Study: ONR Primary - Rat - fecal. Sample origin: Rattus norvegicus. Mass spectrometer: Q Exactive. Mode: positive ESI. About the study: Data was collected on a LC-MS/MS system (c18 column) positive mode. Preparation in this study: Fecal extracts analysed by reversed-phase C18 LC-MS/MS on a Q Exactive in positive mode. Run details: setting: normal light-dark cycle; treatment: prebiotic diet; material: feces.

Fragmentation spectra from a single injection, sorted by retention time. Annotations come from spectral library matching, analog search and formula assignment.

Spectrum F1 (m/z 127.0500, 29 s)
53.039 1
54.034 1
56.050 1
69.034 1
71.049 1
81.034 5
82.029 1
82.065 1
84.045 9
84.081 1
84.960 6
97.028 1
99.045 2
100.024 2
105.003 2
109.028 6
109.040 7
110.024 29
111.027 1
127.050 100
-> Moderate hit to Thymine, Cc1cnc(O)nc1O; C5H6N2O2 as [M+H]+. The formula is firmer than the structure. Compound class: Organoheterocyclic compounds > Diazines.
Peak assignments: 54.034 = C3H4N+ loss of C2H3NO2; 56.050 = C3H6N+ loss of C2HNO2; 82.029 = C4H4NO+ loss of CH3NO; 84.045 = C4H6NO+ loss of HNCO; 109.040 = C5H5N2O+ loss of H2O; 110.024 = C5H4NO2+ loss of NH3; 127.050 = C5H7N2O2+ precursor

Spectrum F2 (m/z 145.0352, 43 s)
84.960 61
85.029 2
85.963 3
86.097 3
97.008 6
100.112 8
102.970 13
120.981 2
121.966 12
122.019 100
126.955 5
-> Not annotated.

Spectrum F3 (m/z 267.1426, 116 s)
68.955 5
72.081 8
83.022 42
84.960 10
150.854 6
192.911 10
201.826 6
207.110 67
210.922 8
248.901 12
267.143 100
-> No confident match or formula.

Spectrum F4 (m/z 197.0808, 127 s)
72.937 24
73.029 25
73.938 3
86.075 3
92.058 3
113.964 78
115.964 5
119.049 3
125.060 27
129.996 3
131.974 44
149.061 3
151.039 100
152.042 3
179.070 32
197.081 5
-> Likely formula C10H12O4 ([M+H]+, ion C10H13O4+). Class: Organooxygen compounds. Estimated probability 0.91.
Peak assignments: 73.029 = C3H5O2+; 125.060 = C7H9O2+ loss of C3H4O2; 151.039 = C8H7O3+ loss of C2H6O; 179.070 = C10H11O3+ loss of H2O; 197.081 = C10H13O4+ precursor
Candidates for C10H12O4 [M+H]+, with the chance of each: beta-Hydroxypropiovanillone, COc1cc(C(=O)CCO)ccc1O 0.35; 3-hydroxy-1-(3-hydroxy-4-methoxyphenyl)propan-1-one, COc1ccc(C(=O)CCO)cc1O 0.04; other 0.61

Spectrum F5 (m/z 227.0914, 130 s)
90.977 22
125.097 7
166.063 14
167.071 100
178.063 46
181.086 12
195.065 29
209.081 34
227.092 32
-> Likely formula C11H14O5 ([M+H]+, ion C11H15O5+). Estimated probability 0.77.
Peak assignments: 125.097 = C8H13O+; 166.063 = C9H10O3+•; 167.071 = C9H11O3+ loss of C2H4O2; 178.063 = C10H10O3+•; 181.086 = C10H13O3+ loss of CH2O2; 195.065 = C10H11O4+ loss of CH4O; 209.081 = C11H13O4+ loss of H2O; 227.092 = C11H15O5+ precursor

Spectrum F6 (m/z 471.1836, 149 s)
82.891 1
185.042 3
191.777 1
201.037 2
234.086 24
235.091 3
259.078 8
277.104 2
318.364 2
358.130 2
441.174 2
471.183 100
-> Likely formula C20H32O11 ([M+Na]+, ion C20H32NaO11+). Estimated probability 0.94.
Peak assignments: 185.042 = C6H10NaO5+; 201.037 = C6H10NaO6+; 234.086 = C11H15NaO4+•; 259.078 = C9H16NaO7+; 277.104 = C13H18NaO5+; 441.174 = C19H30NaO10+ loss of CH2O; 471.183 = C20H32NaO11+ precursor
Candidates for C20H32O11 [M+Na]+, with the chance of each: COc1cc(CCCO)cc(OC)c1OC(CO)COC1OC(CO)C(O)C(O)C1O (in silico) 0.19; COc1cc(OC(CO)COC2OC(CO)C(O)C(O)C2O)c(OC)cc1CCCO 0.13; other 0.68

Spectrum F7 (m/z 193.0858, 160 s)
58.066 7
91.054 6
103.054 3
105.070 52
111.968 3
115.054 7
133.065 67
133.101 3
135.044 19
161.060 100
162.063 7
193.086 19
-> C11H14O4, seen as [M+H-H2O]+. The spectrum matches Sinapyl alcohol, COc1cc(C=CCO)cc(OC)c1O (MSI level 2). Class: Benzenoids > Phenols.
Peak assignments: 91.054 = C7H7+ benzyl/tropylium; 103.054 = C8H7+ loss of C3H6O3; 105.070 = C8H9+ loss of C3H4O3; 115.054 = C9H7+ loss of C2H6O3; 133.065 = C9H9O+ loss of C2H4O2; 135.044 = C8H7O2+ loss of C3H6O; 161.060 = C10H9O2+ loss of CH4O; 193.086 = C11H13O3+ precursor

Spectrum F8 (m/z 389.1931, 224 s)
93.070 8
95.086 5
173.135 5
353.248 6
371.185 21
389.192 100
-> Ion formula C20H30NaO6+; adduct and structure open. Estimated probability 0.97.
Peak assignments: 93.070 = C7H9+; 95.086 = C7H11+; 371.185 = C20H28NaO5+ loss of H2O; 389.192 = C20H30NaO6+ precursor

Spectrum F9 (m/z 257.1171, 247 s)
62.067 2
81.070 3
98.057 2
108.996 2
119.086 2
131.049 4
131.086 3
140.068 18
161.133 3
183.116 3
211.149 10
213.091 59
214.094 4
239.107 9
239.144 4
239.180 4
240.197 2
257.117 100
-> Ion formula C16H17O3+; adduct and structure open. Estimated probability 0.95.
Peak assignments: 81.070 = C6H9+; 131.049 = C9H7O+; 131.086 = C10H11+; 213.091 = C14H13O2+ loss of C2H4O; 239.107 = C16H15O2+ loss of H2O; 257.117 = C16H17O3+ precursor

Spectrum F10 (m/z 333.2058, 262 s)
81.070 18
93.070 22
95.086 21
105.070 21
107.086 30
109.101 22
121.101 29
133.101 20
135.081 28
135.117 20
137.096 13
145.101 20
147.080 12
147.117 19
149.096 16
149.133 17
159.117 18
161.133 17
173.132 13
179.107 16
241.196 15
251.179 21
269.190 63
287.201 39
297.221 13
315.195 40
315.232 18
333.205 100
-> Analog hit: a known compound | C=C1CCC2C(C)(C(=O)O)CCCC2(C)C1CCC(=CCO)CO | [M+H-H2O]+ | delta +13.9793 | +O -H2. (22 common, 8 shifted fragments) Ion formula C20H29O4+. The link is tentative.
Peak assignments: 81.070 = C6H9+; 93.070 = C7H9+; 95.086 = C7H11+; 105.070 = C8H9+; 107.086 = C8H11+; 109.101 = C8H13+; 121.101 = C9H13+; 133.101 = C10H13+; 135.081 = C9H11O+; 135.117 = C10H15+; 137.096 = C9H13O+; 145.101 = C11H13+; 147.080 = C10H11O+; 147.117 = C11H15+; 149.096 = C10H13O+; 149.133 = C11H17+; 159.117 = C12H15+; 161.133 = C12H17+; 173.132 = C13H17+; 179.107 = C11H15O2+; 269.190 = C19H25O+ loss of CH2O2 + H2O; 287.201 = C19H27O2+ loss of CH2O2; 315.195 = C20H27O3+ loss of H2O; 333.205 = C20H29O4+ precursor

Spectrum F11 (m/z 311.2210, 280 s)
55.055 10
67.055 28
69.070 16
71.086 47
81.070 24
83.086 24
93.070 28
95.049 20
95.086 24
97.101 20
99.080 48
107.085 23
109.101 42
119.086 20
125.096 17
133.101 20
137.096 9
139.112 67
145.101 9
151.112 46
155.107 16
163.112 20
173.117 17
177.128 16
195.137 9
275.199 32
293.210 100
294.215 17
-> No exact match. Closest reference: FA 18:3;O ([M+H]+ 295.2268), shifted by +15.9949 (+O). 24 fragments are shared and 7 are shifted. Ion C18H31O4+, neutral C18H30O4. The scaffold is a hypothesis.
Peak assignments: 55.055 = C4H7+; 67.055 = C5H7+; 69.070 = C5H9+; 71.086 = C5H11+; 81.070 = C6H9+; 83.086 = C6H11+; 93.070 = C7H9+; 95.049 = C6H7O+; 95.086 = C7H11+; 97.101 = C7H13+; 99.080 = C6H11O+; 107.085 = C8H11+; 109.101 = C8H13+; 119.086 = C9H11+; 125.096 = C8H13O+; 133.101 = C10H13+; 137.096 = C9H13O+; 139.112 = C9H15O+; 145.101 = C11H13+; 151.112 = C10H15O+; 163.112 = C11H15O+; 177.128 = C12H17O+; 195.137 = C12H19O2+; 293.210 = C18H29O3+ loss of H2O

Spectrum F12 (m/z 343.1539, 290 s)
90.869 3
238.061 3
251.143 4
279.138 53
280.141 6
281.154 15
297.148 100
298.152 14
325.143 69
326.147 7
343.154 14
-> Ion formula C20H23O5+; adduct and structure open. Estimated probability 1.00.
Peak assignments: 279.138 = C19H19O2+ loss of CH2O2 + H2O; 281.154 = C19H21O2+ loss of CH2O3; 297.148 = C19H21O3+ loss of CH2O2; 325.143 = C20H21O4+ loss of H2O; 343.154 = C20H23O5+ precursor

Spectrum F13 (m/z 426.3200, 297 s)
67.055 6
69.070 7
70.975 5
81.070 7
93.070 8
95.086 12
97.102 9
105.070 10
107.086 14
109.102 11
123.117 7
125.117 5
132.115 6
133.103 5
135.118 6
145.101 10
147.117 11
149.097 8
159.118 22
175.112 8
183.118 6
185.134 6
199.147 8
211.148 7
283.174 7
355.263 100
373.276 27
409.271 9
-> Likely formula C24H40O5 ([M+NH4]+, ion C24H44NO5+). Class: Steroids and steroid derivatives. Estimated probability 0.90.
Peak assignments: 67.055 = C5H7+; 69.070 = C5H9+; 81.070 = C6H9+; 93.070 = C7H9+; 95.086 = C7H11+; 97.102 = C7H13+; 105.070 = C8H9+; 107.086 = C8H11+; 109.102 = C8H13+; 123.117 = C9H15+; 145.101 = C11H13+; 147.117 = C11H15+; 149.097 = C10H13O+; 159.118 = C12H15+; 175.112 = C12H15O+; 185.134 = C14H17+; 199.147 = C15H19+; 211.148 = C16H19+; 355.263 = C24H35O2+ loss of H9NO3

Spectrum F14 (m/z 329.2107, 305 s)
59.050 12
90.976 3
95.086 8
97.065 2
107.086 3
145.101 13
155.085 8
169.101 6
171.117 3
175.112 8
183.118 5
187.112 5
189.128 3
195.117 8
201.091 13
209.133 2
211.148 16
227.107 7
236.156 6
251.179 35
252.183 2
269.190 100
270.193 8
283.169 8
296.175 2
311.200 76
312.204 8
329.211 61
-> Level 3: related to the [M+H-H2O]+ ion of 9-hydroxy-7-(2-hydroxypropan-2-yl)-1,4a-dimethyl-2,3,4,9,10,10a-hexahydrophenanthrene-1-carboxylic acid, CC(C)(O)c1ccc2c(c1)C(O)CC1C(C)(C(=O)O)CCCC21C, with +CH2 (+14.0157 Da). (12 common, 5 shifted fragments) That gives C21H29O3+. Probably one more CH2 (methylated form or homolog); the site is not known. The link is tentative.
Peak assignments: 59.050 = C3H7O+; 95.086 = C7H11+; 145.101 = C11H13+; 155.085 = C12H11+; 169.101 = C13H13+; 171.117 = C13H15+; 175.112 = C12H15O+; 183.118 = C14H15+; 189.128 = C13H17O+; 195.117 = C15H15+; 209.133 = C16H17+; 211.148 = C16H19+; 251.179 = C19H23+ loss of C2H6O3; 269.190 = C19H25O+ loss of C2H4O2; 311.200 = C21H27O2+ loss of H2O; 329.211 = C21H29O3+ precursor

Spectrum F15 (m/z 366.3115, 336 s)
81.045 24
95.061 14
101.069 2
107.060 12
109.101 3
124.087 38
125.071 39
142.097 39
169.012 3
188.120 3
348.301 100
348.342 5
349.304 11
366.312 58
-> Likely formula C21H39N3O2 ([M+H]+, ion C21H40N3O2+). Class: Fatty Acyls. Estimated probability 0.99.
Peak assignments: 81.045 = C4H5N2+; 95.061 = C5H7N2+; 107.060 = C6H7N2+; 124.087 = C6H10N3+; 125.071 = C6H9N2O+; 142.097 = C6H12N3O+; 348.301 = C21H38N3O+ loss of H2O; 366.312 = C21H40N3O2+ precursor
Candidates for C21H39N3O2 [M+H]+, with the chance of each: CCCCCCCCCCCCCCC(=O)NC(CO)Cc1cnc[nH]1 (in silico) 0.17; other 0.83

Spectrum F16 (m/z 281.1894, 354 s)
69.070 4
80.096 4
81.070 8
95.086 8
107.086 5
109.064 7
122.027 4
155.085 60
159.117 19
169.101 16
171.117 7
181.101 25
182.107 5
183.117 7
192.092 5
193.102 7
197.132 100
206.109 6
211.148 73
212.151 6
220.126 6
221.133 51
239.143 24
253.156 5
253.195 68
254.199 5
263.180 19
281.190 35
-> Ion formula C20H25O+; adduct and structure open. Class: Prenol lipids. Estimated probability 1.00.
Peak assignments: 69.070 = C5H9+; 81.070 = C6H9+; 95.086 = C7H11+; 107.086 = C8H11+; 109.064 = C7H9O+; 155.085 = C12H11+; 159.117 = C12H15+; 169.101 = C13H13+; 171.117 = C13H15+; 181.101 = C14H13+; 183.117 = C14H15+ loss of C6H10O; 193.102 = C15H13+ loss of C5H12O; 197.132 = C15H17+ loss of C5H8O; 211.148 = C16H19+ loss of C4H6O; 221.133 = C17H17+ loss of C3H8O; 239.143 = C17H19O+ loss of C3H6; 253.195 = C19H25+ loss of CO; 263.180 = C20H23+ loss of H2O; 281.190 = C20H25O+ precursor

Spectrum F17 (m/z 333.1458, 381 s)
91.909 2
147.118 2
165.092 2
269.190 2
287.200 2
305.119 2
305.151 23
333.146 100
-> Ion formula C20H22NaO3+; adduct and structure open. Another ion of the same compound would help confirm this. Estimated probability 0.95.
Peak assignments: 147.118 = C11H15+; 165.092 = C10H13O2+; 305.151 = C19H22NaO2+ loss of CO; 333.146 = C20H22NaO3+ precursor

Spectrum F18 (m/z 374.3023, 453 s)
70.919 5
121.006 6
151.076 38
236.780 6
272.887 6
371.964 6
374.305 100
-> Ion formula C22H41NNaO2+; adduct and structure open. Another ion of the same compound would help confirm this. Estimated probability 0.95.
Peak assignments: 151.076 = C9H11O2+; 374.305 = C22H41NNaO2+ precursor

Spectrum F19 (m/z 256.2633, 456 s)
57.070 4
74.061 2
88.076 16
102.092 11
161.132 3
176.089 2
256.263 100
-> Ion formula C16H34NO+; adduct and structure open. Estimated probability 1.00.
Peak assignments: 57.070 = C4H9+; 74.061 = C3H8NO+; 88.076 = C4H10NO+; 102.092 = C5H12NO+; 256.263 = C16H34NO+ precursor
